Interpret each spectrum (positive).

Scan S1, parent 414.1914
# over 30%
183.1165 [C14H15+]; 211.1119 [C15H15O+]; 213.1272 [C15H17O+]; 239.1068 [C16H15O2+]
# 5 to 30%
168.0924; 170.0451 [C7H8NO4+]; 185.1328 [C14H17+]; 196.0889; 336.1620
# up to 5%
271.1326
ID: Composition C23H28NO6+; not identified further. RT 11.7 min.

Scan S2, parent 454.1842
# over 30%
454.1836 [C23H29NNaO7+ precursor]
# 5 to 30%
267.1355 [C16H20NaO2+]; 335.1260 [C19H20NaO4+]; 436.1752 [C23H27NNaO6+]
# up to 5%
237.1403; 266.8012; 406.1649 [C22H25NNaO5+]; 427.8670
ID: Composition C23H29NNaO7+; not identified further. Likely class: Prenol lipids. Another ion of the same compound would help confirm this. RT 11.7 min.

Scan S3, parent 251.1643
# over 30%
205.1588 [C14H21O+]; 233.1538 [C15H21O2+]; 251.1644 [C15H23O3+ precursor]
# 5 to 30%
95.0854 [C7H11+]; 135.0802 [C9H11O+]; 149.0961 [C10H13O+]; 187.1483 [C14H19+]
# up to 5%
145.1011; 163.1122; 177.1645
ID: Likely formula C15H22O3 ([M+H]+, ion C15H23O3+). RT 12.0 min.

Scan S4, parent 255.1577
# over 30%
195.1380 [C12H19O2+]; 255.1572 [C12H24NaO4+ precursor]
# 5 to 30%
109.1013 [C8H13+]; 149.1325 [C11H17+]; 151.1482 [C11H19+]
# up to 5%
99.0029; 112.1156; 139.0752 [C8H11O2+]; 240.2784
ID: The ion is best explained as C12H24NaO4+. RT 12.2 min.

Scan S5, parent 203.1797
# over 30%
95.0855 [C7H11+]; 109.1011 [C8H13+]; 119.0854 [C9H11+]; 147.1170 [C11H15+]; 203.1795 [C15H23+ precursor]
# 5 to 30%
84.9599; 105.0699 [C8H9+]; 107.0857 [C8H11+]; 133.1013 [C10H13+]; 161.1324 [C12H17+]
ID: Composition C15H23+; not identified further. RT 12.3 min.

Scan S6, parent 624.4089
# over 30%
86.0967 [C5H12N+]; 181.1336 [C10H17N2O+]; 282.1810 [C14H24N3O3+]; 310.1751
# 5 to 30%
225.1960 [C13H25N2O+]; 378.2384 [C20H32N3O4+]; 494.2953; 579.3868 [C29H51N6O6+]; 589.3693 [C30H49N6O6+]; 607.3820 [C30H51N6O7+]
ID: Likely formula C30H50N6O7 ([M+NH4]+, ion C30H54N7O7+). RT 13.0 min.
Possible structures for C30H50N6O7 [M+NH4]+ (probability): fusahexin, CC(C)CC1NC(=O)C(C)NC(=O)C(CC(C)C)NC(=O)C(CC(C)C)NC(=O)C2CCC3OC(C)C(NC1=O)C(=O)N32, p=23%; not listed, p=77%

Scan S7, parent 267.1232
# over 30%
93.0700 [C7H9+]; 121.0649 [C8H9O+]
# 5 to 30%
83.0493 [C5H7O+]; 85.0285 [C4H5O2+]; 91.0390 [C3H7O3+]; 91.0542 [C7H7+]; 105.0700 [C8H9+]; 111.0440 [C6H7O2+]; 129.0545 [C6H9O3+]; 147.0651 [C6H11O4+]
ID: Composition C14H19O5+; not identified further. RT 13.2 min.

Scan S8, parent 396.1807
# over 30%
263.1061 [C18H15O2+]; 318.1499 [C21H20NO2+]; 336.1592 [C21H22NO3+]; 396.1812 [C23H26NO5+ precursor]
# 5 to 30%
265.1230 [C18H17O2+]; 316.1326 [C21H18NO2+]; 319.1585 [C21H21NO2+•]; 346.1440 [C22H20NO3+]; 364.1560 [C22H22NO4+]; 378.1688 [C23H24NO4+]
ID: Composition C23H26NO5+; not identified further. RT 13.4 min.

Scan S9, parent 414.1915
# over 30%
185.1324 [C14H17+]; 213.1277 [C15H17O+]; 237.1278 [C17H17O+]; 263.1065 [C18H15O2+]; 265.1223 [C18H17O2+]
# 5 to 30%
209.1328 [C16H17+]; 253.1224 [C17H17O2+]; 306.1501 [C20H20NO2+]; 336.1594 [C21H22NO3+]; 364.1549 [C22H22NO4+]
ID: Composition C23H28NO6+; not identified further. RT 13.5 min.

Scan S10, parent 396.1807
# over 30%
263.1068 [C18H15O2+]; 336.1605 [C21H22NO3+]
# 5 to 30%
237.1269 [C17H17O+]; 265.1224 [C18H17O2+]; 306.1467; 318.1494 [C21H20NO2+]; 319.1570; 364.1554 [C22H22NO4+]; 378.1703 [C23H24NO4+]; 396.1795 [C23H26NO5+ precursor]
ID: Composition C23H26NO5+; not identified further. RT 13.5 min.

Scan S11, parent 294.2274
# over 30%
87.0442 [C4H7O2+]; 115.1117 [C7H15O+]; 173.1536 [C10H21O2+]
# 5 to 30%
101.0959 [C6H13O+]; 117.0910 [C6H13O2+]; 277.2012 [C14H29O5+]
# up to 5%
138.0820; 163.1896
ID: Likely formula C14H28O5 ([M+NH4]+, ion C14H32NO5+). RT 14.2 min.
Possible structures for C14H28O5 [M+NH4]+ (probability): 2-[2-(2-butoxypropoxy)propoxy]propyl formate, CCCCOC(C)COC(C)COC(C)COC=O, p=9%; CCCCOCC(C)OCC(C)OCC(C)OC=O (in silico), p=7%; CCCCOCCCOCCCOCCCOC=O (in silico), p=3%; 2-[2-(2-butan-2-yloxypropoxy)propoxy]propyl formate, CCC(C)OC(C)COC(C)COC(C)COC=O, p=3%; not listed, p=78%

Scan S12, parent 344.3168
# over 30%
88.0759 [C4H10NO+]; 282.2788 [C18H36NO+]; 300.2896 [C18H38NO2+]; 344.3163 [C20H42NO3+ precursor]
# 5 to 30%
252.2681 [C17H34N+]; 270.2789 [C17H36NO+]; 326.3057 [C20H40NO2+]
# up to 5%
83.0856 [C6H11+]; 264.2704; 308.2954 [C20H38NO+]
ID: Composition C20H42NO3+; not identified further. RT 15.7 min.

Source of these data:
Sample origin: Fusarium culmorum
MS platform: Q-Exactive
Preparation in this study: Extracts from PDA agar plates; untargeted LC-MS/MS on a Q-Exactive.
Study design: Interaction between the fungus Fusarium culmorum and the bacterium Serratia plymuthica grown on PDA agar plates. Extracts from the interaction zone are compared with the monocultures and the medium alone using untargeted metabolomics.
Medium: PDA agar
Treatment: monoculture
Project: Fusarium - Serratia Interaction
MassIVE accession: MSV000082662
